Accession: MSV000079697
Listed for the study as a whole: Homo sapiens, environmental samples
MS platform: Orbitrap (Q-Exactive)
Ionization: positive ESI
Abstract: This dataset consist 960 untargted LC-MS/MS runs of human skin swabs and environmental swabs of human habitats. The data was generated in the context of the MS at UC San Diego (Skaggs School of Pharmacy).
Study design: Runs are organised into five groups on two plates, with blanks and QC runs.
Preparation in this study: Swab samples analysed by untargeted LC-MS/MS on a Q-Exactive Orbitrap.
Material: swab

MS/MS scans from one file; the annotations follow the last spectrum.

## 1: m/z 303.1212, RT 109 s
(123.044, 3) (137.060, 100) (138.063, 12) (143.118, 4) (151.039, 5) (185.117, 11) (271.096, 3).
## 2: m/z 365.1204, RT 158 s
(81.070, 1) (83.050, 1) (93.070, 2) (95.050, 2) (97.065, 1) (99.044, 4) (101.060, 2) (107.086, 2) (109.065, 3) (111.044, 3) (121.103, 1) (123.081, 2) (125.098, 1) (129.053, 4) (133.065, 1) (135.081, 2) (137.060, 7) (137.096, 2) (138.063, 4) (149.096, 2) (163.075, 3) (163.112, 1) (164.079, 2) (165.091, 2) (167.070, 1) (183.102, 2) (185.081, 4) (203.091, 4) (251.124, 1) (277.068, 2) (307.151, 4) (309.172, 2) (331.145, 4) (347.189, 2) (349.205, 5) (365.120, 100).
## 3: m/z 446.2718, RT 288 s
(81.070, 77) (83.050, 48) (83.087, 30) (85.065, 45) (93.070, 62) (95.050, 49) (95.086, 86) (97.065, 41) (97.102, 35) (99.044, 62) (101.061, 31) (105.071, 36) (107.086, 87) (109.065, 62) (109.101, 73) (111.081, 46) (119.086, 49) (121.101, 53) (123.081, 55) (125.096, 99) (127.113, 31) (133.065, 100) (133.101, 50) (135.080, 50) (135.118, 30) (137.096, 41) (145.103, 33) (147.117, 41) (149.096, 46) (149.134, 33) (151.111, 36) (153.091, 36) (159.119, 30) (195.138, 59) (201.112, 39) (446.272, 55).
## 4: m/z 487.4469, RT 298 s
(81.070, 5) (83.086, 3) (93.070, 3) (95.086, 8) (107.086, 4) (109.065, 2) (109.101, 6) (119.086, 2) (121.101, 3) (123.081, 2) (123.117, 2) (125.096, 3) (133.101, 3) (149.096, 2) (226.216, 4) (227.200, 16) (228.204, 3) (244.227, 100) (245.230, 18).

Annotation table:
1 (303.1212): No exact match. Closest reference: 5-[6-(3-hydroxy-4-methoxyphenyl)-1,3,3a,4,6,6a-hexahydrofuro[3,4-c]furan-3-yl]-2-methoxyphenol, COc1ccc(C2OCC3C(c4ccc(OC)c(O)c4)OCC23)cc1O ([M+H]+ 359.1489), shifted by -56.0262 (-C3H4O). So [M+H]+ of C17H18O5. Treat the relationship as a lead only.
Assigned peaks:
271.096 C16H15O4+ (loss of CH4O)
151.039 C8H7O3+
137.060 C8H9O2+
2 (365.1204): C16H22NaO8+; most likely C16H22O8 as [M+Na]+. No structure assigned. Confidence 0.95.
Assigned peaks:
365.120 precursor
277.068 C12H14NaO6+ (loss of C4H8O2)
203.091 C9H15O5+
185.081 C9H13O4+
183.102 C10H15O3+
167.070 C9H11O3+
165.091 C10H13O2+
163.112 C11H15O+
163.075 C10H11O2+
149.096 C10H13O+
137.096 C9H13O+
137.060 C8H9O2+
133.065 C9H9O+
129.053 C4H10NaO3+
111.044 C6H7O2+
109.065 C7H9O+
107.086 C8H11+
101.060 C5H9O2+
99.044 C5H7O2+
97.065 C6H9O+
95.050 C6H7O+
93.070 C7H9+
83.050 C5H7O+
81.070 C6H9+
3 (446.2718): C26H40NO3S+ fits the precursor and fragments; [M+H]+ of C26H39NO3S. Structure not assigned.
Assigned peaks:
446.272 precursor
195.138 C12H19O2+
153.091 C9H13O2+
151.111 C10H15O+
149.096 C10H13O+
147.117 C11H15+
137.096 C9H13O+
133.101 C10H13+
133.065 C9H9O+
119.086 C9H11+
111.081 C7H11O+
109.101 C8H13+
109.065 C7H9O+
107.086 C8H11+
99.044 C5H7O2+
97.102 C7H13+
97.065 C6H9O+
95.086 C7H11+
95.050 C6H7O+
93.070 C7H9+
85.065 C5H9O+
83.050 C5H7O+
81.070 C6H9+
4 (487.4469): Ion formula C28H59N2O4+; adduct and structure open. Confidence 0.94.
Assigned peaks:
244.227 C14H30NO2+
227.200 C14H27O2+
109.101 C8H13+
107.086 C8H11+
95.086 C7H11+
81.070 C6H9+
